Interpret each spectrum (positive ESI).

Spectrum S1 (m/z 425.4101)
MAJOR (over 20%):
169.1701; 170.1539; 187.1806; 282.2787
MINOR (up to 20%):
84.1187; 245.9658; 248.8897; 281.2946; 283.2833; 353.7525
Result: Ion C26H53N2O2+, likely [M+H]+ of C26H52N2O2; structure open. Observed at 11.0 min.
Assigned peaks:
- 282.2787 C18H36NO+
- 281.2946 C18H37N2+
- 187.1806 C10H23N2O+
- 170.1539 C10H20NO+
- 169.1701 C10H21N2+
Ranked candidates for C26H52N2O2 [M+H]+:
- CCCCCCCCCCCCCCCC(=O)NCCNC(=O)CCCCCCC (in silico) 20%
- none of these 80%

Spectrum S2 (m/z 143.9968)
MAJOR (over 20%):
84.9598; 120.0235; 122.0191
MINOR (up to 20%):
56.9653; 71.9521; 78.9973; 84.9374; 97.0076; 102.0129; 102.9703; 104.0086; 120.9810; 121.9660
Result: No confident match or formula. Observed at 8.5 min.

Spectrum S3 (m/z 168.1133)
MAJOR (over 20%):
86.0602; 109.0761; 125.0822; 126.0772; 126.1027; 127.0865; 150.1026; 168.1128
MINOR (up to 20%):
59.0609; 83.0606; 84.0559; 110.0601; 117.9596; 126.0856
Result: Composition C8H14N3O+; not identified further. Observed at 5.9 min.
Assigned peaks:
- 168.1128 C8H14N3O+ precursor
- 150.1026 C8H12N3+ (H2O lost)
- 127.0865 C6H11N2O+ (C2H3N lost)
- 126.1027 C6H12N3+ (C2H2O lost)
- 110.0601 C6H8NO+ (C2H6N2 lost)
- 109.0761 C6H9N2+ (C2H5NO lost)
- 86.0602 C4H8NO+ (C4H6N2 lost)
- 84.0559 C3H6N3+ (C5H8O lost)
- 83.0606 C4H7N2+ (C4H7NO lost)
- 59.0609 C2H7N2+

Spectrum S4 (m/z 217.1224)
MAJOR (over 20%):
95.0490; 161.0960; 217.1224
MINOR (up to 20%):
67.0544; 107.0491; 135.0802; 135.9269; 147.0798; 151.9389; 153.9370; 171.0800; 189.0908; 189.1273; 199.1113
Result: Composition C14H17O2+; not identified further. Observed at 2.4 min.
Assigned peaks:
- 217.1224 C14H17O2+ precursor
- 199.1113 C14H15O+ (H2O lost)
- 189.1273 C13H17O+ (CO lost)
- 189.0908 C12H13O2+ (C2H4 lost)
- 171.0800 C12H11O+ (C2H6O lost)
- 161.0960 C11H13O+ (C3H4O lost)
- 147.0798 C10H11O+ (C4H6O lost)
- 135.0802 C9H11O+ (C5H6O lost)
- 107.0491 C7H7O+
- 95.0490 C6H7O+
- 67.0544 C5H7+

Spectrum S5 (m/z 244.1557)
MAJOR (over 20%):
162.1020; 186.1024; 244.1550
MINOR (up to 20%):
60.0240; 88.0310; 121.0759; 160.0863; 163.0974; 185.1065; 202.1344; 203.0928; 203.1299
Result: Ion C13H18N5+, likely [M+H]+ of C13H17N5; structure open. Observed at 5.8 min.
Assigned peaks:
- 244.1550 C13H18N5+ precursor
- 203.1299 C11H15N4+ (C2H3N lost)
- 202.1344 C12H16N3+ (CH2N2 lost)
- 186.1024 C11H12N3+ (C2H6N2 lost)
- 185.1065 C12H13N2+ (CH5N3 lost)
- 163.0974 C8H11N4+ (C5H7N lost)
- 162.1020 C9H12N3+ (C4H6N2 lost)
- 160.0863 C9H10N3+ (C4H8N2 lost)
- 121.0759 C7H9N2+

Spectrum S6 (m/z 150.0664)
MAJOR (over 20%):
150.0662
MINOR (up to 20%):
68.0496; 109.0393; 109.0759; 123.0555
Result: Composition C7H8N3O+; not identified further. Observed at 5.7 min.
Assigned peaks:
- 150.0662 C7H8N3O+ precursor
- 123.0555 C6H7N2O+ (HCN lost)
- 109.0393 C5H5N2O+ (C2H3N lost)
- 68.0496 C4H6N+ (C3H2N2O lost)

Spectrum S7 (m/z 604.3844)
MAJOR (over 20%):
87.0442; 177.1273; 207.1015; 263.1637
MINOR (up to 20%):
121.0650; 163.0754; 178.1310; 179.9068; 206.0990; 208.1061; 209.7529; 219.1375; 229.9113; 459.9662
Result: Cc1cc(CCC(=O)OCCOCCOCCOC(=O)CCc2cc(C)c(O)c(C(C)(C)C)c2)cc(C(C)(C)C)c1O or a close isomer (C34H50O8, [M+NH4]+). Observed at 2.6 min.
Assigned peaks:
- 263.1637 C16H23O3+
- 219.1375 C14H19O2+
- 207.1015 C12H15O3+
- 177.1273 C12H17O+
- 163.0754 C10H11O2+
- 121.0650 C8H9O+
- 87.0442 C4H7O2+
Ranked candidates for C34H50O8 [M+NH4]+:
- Cc1cc(CCC(=O)OCCOCCOCCOC(=O)CCc2cc(C)c(O)c(C(C)(C)C)c2)cc(C(C)(C)C)c1O 43%
- none of these 57%

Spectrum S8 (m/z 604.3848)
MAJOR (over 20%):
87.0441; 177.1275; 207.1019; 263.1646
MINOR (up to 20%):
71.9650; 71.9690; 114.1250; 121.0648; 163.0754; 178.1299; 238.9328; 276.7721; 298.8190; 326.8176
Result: Cc1cc(CCC(=O)OCCOCCOCCOC(=O)CCc2cc(C)c(O)c(C(C)(C)C)c2)cc(C(C)(C)C)c1O or a close isomer (C34H50O8, [M+NH4]+). Observed at 10.6 min.
Assigned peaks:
- 263.1646 C16H23O3+
- 207.1019 C12H15O3+
- 177.1275 C12H17O+
- 163.0754 C10H11O2+
- 121.0648 C8H9O+
- 87.0441 C4H7O2+
Ranked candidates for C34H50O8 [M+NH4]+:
- Cc1cc(CCC(=O)OCCOCCOCCOC(=O)CCc2cc(C)c(O)c(C(C)(C)C)c2)cc(C(C)(C)C)c1O 48%
- none of these 52%

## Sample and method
Mass spectrometer: Q Exactive
Sample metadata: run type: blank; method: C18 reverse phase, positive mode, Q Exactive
Title: CMI - SEED - Cecum Metabolomics
Tags: rat, cecum, SEED, CMI
